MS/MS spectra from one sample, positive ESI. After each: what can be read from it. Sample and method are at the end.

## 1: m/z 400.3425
57.0704 (0.043)(C4H9+) 60.0813 (0.111)(C3H10N+) 69.0703 (0.037) 71.0859 (0.043)(C5H11+) 81.0701 (0.073)(C6H9+) 83.0858 (0.053)(C6H11+) 85.0286 (1.000)(C4H5O2+) 95.0493 (0.037) 95.0857 (0.094)(C7H11+) 97.1013 (0.048)(C7H13+) 109.1013 (0.069)(C8H13+) 121.1013 (0.036) 123.1170 (0.036) 135.1169 (0.033) 159.1172 (0.037) 341.2695 (0.057)(C20H37O4+ (loss of C3H9N)) 381.3527 (0.042) 400.3429 (0.428)(precursor)
acylcarnitine; CAR 16:0; C23H45NO4; [M+H]+. Branching and the place of the chain on the backbone are not determined. tR 328 s.

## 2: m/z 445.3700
69.0703 (0.544)(C5H9+) 71.0859 (0.359)(C5H11+) 81.0702 (0.657)(C6H9+) 83.0858 (0.420)(C6H11+) 85.0286 (0.428) 95.0857 (0.897)(C7H11+) 97.1013 (0.386)(C7H13+) 107.0857 (0.478)(C8H11+) 109.1013 (0.607)(C8H13+) 121.1013 (0.382) 123.1169 (0.340)(C9H15+) 133.1013 (0.365) 135.1169 (0.405)(C10H15+) 147.1171 (0.356)(C11H15+) 189.1639 (0.370)(C14H21+) 207.1747 (0.328) 427.3627 (0.596) 445.3687 (1.000)(precursor)
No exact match. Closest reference: Ergosterol peroxide, CC(C)C(C)C=CC(C)C1CCC2C1(C)CCC1C23C=CC2(CC(O)CCC12C)OO3 ([M+H]+ 429.3363), shifted by +16.0313 (+CH4). That gives C29H48O3 ([M+H]+). The formula is firmer than the structure. tR 327 s.

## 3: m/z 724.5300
67.0547 (0.416)(C5H7+) 69.0703 (0.267)(C5H9+) 79.0545 (0.318)(C6H7+) 81.0702 (0.457)(C6H9+) 91.0544 (0.343)(C7H7+) 93.0701 (0.429)(C7H9+) 95.0857 (0.456)(C7H11+) 105.0701 (0.259)(C8H9+) 107.0857 (0.275)(C8H11+) 109.1014 (0.196)(C8H13+) 119.0857 (0.316)(C9H11+) 121.1013 (0.240) 133.1014 (0.227) 184.0736 (0.582)(C5H15NO4P+) 203.1797 (0.209)(C15H23+) 266.2841 (0.301)(C18H36N+) 361.2743 (1.000)(C23H37O3+) 364.2615 (0.551)
Composition C41H75NO7P+; not identified further. Class: Glycerophospholipids. (p = 1.00). tR 327 s.

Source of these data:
Source: Homo sapiens
Acquired on: Q Exactive
Clinical group: healthy
Extract: ethanol-water (9:1)
Method: C18 positive ESI, Q Exactive
Material: nasal cavity
Title: Amerindians UrbanizationGradient
